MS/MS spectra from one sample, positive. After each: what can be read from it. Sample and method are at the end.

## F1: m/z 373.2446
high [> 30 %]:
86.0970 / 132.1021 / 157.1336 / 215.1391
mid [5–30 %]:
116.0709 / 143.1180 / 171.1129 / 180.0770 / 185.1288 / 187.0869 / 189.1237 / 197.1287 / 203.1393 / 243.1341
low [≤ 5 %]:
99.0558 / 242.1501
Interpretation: Ion C17H33N4O5+, likely [M+H]+ of C17H32N4O5; structure open. Likely class: Polypeptides. Confidence 0.95. RT = 553 s.
Fragment ions: 86.0970 = C5H12N+; 99.0558 = C4H7N2O+; 116.0709 = C5H10NO2+; 132.1021 = C6H14NO2+; 143.1180 = C7H15N2O+; 157.1336 = C8H17N2O+; 171.1129 = C8H15N2O2+; 180.0770 = C8H10N3O2+; 185.1288 = C9H17N2O2+; 187.0869 = C11H11N2O+; 189.1237 = C8H17N2O3+; 197.1287 = C10H17N2O2+; 203.1393 = C9H19N2O3+; 215.1391 = C10H19N2O3+; 242.1501 = C11H20N3O3+; 243.1341 = C11H19N2O4+

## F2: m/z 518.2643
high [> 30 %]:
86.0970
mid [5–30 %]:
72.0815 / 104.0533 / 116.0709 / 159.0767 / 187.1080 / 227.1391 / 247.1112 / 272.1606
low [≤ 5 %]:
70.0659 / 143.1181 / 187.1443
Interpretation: The ion is C22H40N5O7S+. Confidence 0.95. RT = 553 s.
Fragment ions: 70.0659 = C4H8N+; 72.0815 = C4H10N+; 86.0970 = C5H12N+; 104.0533 = C4H10NS+; 116.0709 = C5H10NO2+; 143.1181 = C7H15N2O+; 159.0767 = C6H11N2O3+; 187.1080 = C8H15N2O3+; 187.1443 = C9H19N2O2+; 227.1391 = C11H19N2O3+

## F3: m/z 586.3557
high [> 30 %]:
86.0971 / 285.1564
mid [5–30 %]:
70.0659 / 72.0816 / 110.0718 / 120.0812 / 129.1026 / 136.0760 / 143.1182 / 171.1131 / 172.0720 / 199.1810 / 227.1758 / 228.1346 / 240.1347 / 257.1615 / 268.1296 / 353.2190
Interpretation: Ion C26H48N7O8+, likely [M+H]+ of C26H47N7O8; structure open. Likely class: Polypeptides. Confidence 0.97. RT = 556 s.
Fragment ions: 70.0659 = C4H8N+; 72.0816 = C4H10N+; 86.0971 = C5H12N+; 110.0718 = C5H8N3+; 120.0812 = C8H10N+; 129.1026 = C6H13N2O+; 136.0760 = C8H10NO+; 143.1182 = C7H15N2O+; 171.1131 = C8H15N2O2+; 172.0720 = C6H10N3O3+; 199.1810 = C11H23N2O+; 227.1758 = C12H23N2O2+; 228.1346 = C10H18N3O3+; 240.1347 = C11H18N3O3+; 257.1615 = C11H21N4O3+; 268.1296 = C12H18N3O4+

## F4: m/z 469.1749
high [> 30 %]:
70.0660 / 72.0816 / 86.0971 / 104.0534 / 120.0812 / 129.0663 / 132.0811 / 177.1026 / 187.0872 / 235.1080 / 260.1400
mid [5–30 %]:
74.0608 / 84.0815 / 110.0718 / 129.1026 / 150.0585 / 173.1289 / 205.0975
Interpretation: Ion C20H29N4O7S+, likely [M+H]+ of C20H28N4O7S; structure open. Likely class: Polypeptides. Confidence 0.99. RT = 557 s.
Fragment ions: 70.0660 = C4H8N+; 72.0816 = C4H10N+; 74.0608 = C3H8NO+; 84.0815 = C5H10N+; 86.0971 = C5H12N+; 104.0534 = C4H10NS+; 110.0718 = C5H8N3+; 120.0812 = C8H10N+; 129.0663 = C5H9N2O2+; 129.1026 = C6H13N2O+; 132.0811 = C9H10N+; 150.0585 = C5H12NO2S+; 173.1289 = C8H17N2O2+; 177.1026 = C10H13N2O+; 187.0872 = C11H11N2O+; 205.0975 = C11H13N2O2+; 235.1080 = C12H15N2O3+; 260.1400 = C14H18N3O2+

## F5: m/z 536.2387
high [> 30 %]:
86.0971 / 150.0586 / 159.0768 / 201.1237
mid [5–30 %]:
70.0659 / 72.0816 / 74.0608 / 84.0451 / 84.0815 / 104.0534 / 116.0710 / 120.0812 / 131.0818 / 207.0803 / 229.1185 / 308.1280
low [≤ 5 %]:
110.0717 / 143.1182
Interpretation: Ion C21H38N5O9S+, likely [M+H]+ of C21H37N5O9S; structure open. Likely class: Polypeptides. Confidence 1.00. RT = 557 s.
Fragment ions: 70.0659 = C4H8N+; 72.0816 = C4H10N+; 74.0608 = C3H8NO+; 84.0451 = C4H6NO+; 84.0815 = C5H10N+; 86.0971 = C5H12N+; 104.0534 = C4H10NS+; 110.0717 = C5H8N3+; 116.0710 = C5H10NO2+; 120.0812 = C8H10N+; 131.0818 = C5H11N2O2+; 143.1182 = C7H15N2O+; 150.0586 = C5H12NO2S+; 159.0768 = C6H11N2O3+; 201.1237 = C9H17N2O3+; 229.1185 = C10H17N2O4+

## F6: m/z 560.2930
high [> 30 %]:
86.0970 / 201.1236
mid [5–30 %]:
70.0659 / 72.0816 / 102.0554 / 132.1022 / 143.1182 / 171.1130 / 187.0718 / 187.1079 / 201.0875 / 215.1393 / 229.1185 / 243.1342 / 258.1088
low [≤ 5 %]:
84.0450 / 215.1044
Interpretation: The ion is C24H42N5O10+. Confidence 0.99. RT = 557 s.
Fragment ions: 70.0659 = C4H8N+; 72.0816 = C4H10N+; 84.0450 = C4H6NO+; 86.0970 = C5H12N+; 102.0554 = C4H8NO2+; 132.1022 = C6H14NO2+; 143.1182 = C7H15N2O+; 171.1130 = C8H15N2O2+; 187.0718 = C7H11N2O4+; 187.1079 = C8H15N2O3+; 201.0875 = C8H13N2O4+; 201.1236 = C9H17N2O3+; 215.1044 = C9H15N2O4+; 215.1393 = C10H19N2O3+; 229.1185 = C10H17N2O4+; 243.1342 = C11H19N2O4+; 258.1088 = C10H16N3O5+

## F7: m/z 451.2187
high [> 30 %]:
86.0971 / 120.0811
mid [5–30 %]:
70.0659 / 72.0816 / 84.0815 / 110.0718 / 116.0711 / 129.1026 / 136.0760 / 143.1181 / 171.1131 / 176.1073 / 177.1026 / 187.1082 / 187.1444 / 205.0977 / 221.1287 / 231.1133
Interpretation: Ion C21H31N4O7+, likely [M+H]+ of C21H30N4O7; structure open. Confidence 0.92. RT = 558 s.
Candidates for C21H30N4O7 [M+H]+, with the chance of each: 0.12 CCC(C)C(NC(=O)C(CC(=O)O)NC(=O)CNC(=O)C(N)Cc1ccccc1)C(=O)O (in silico); 0.03 CC(C)CC(NC(=O)C(CC(=O)O)NC(=O)CNC(=O)C(N)Cc1ccccc1)C(=O)O (in silico); 0.85 something else
Fragment ions: 70.0659 = C4H8N+; 72.0816 = C4H10N+; 84.0815 = C5H10N+; 86.0971 = C5H12N+; 110.0718 = C5H8N3+; 116.0711 = C5H10NO2+; 120.0811 = C8H10N+; 129.1026 = C6H13N2O+; 136.0760 = C8H10NO+; 143.1181 = C7H15N2O+; 171.1131 = C8H15N2O2+; 176.1073 = C11H14NO+; 177.1026 = C10H13N2O+; 187.1082 = C8H15N2O3+; 187.1444 = C9H19N2O2+; 205.0977 = C11H13N2O2+; 221.1287 = C12H17N2O2+; 231.1133 = C13H15N2O2+

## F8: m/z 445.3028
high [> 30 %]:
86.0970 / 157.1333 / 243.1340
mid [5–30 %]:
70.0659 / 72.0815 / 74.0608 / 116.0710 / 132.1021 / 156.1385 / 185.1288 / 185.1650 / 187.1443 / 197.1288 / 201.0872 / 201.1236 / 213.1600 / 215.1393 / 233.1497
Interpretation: Ion C21H41N4O6+, likely [M+H]+ of C21H40N4O6; structure open. Confidence 0.92. RT = 559 s.
Fragment ions: 70.0659 = C4H8N+; 72.0815 = C4H10N+; 74.0608 = C3H8NO+; 86.0970 = C5H12N+; 116.0710 = C5H10NO2+; 132.1021 = C6H14NO2+; 156.1385 = C9H18NO+; 157.1333 = C8H17N2O+; 185.1288 = C9H17N2O2+; 185.1650 = C10H21N2O+; 187.1443 = C9H19N2O2+; 197.1288 = C10H17N2O2+; 201.0872 = C8H13N2O4+; 201.1236 = C9H17N2O3+; 213.1600 = C11H21N2O2+; 215.1393 = C10H19N2O3+; 233.1497 = C10H21N2O4+; 243.1340 = C11H19N2O4+

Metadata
Organism: Mus musculus
Acquired on: Q-Exactive
Study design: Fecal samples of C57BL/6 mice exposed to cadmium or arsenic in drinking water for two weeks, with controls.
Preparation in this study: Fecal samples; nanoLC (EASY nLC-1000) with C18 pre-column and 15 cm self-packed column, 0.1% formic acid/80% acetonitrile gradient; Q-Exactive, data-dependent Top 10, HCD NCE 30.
Material: feces
Method: nanoLC Q-Exactive positive DDA
Time: 2 weeks exposure
Medium: drinking water
Strain: C57BL/6
Project: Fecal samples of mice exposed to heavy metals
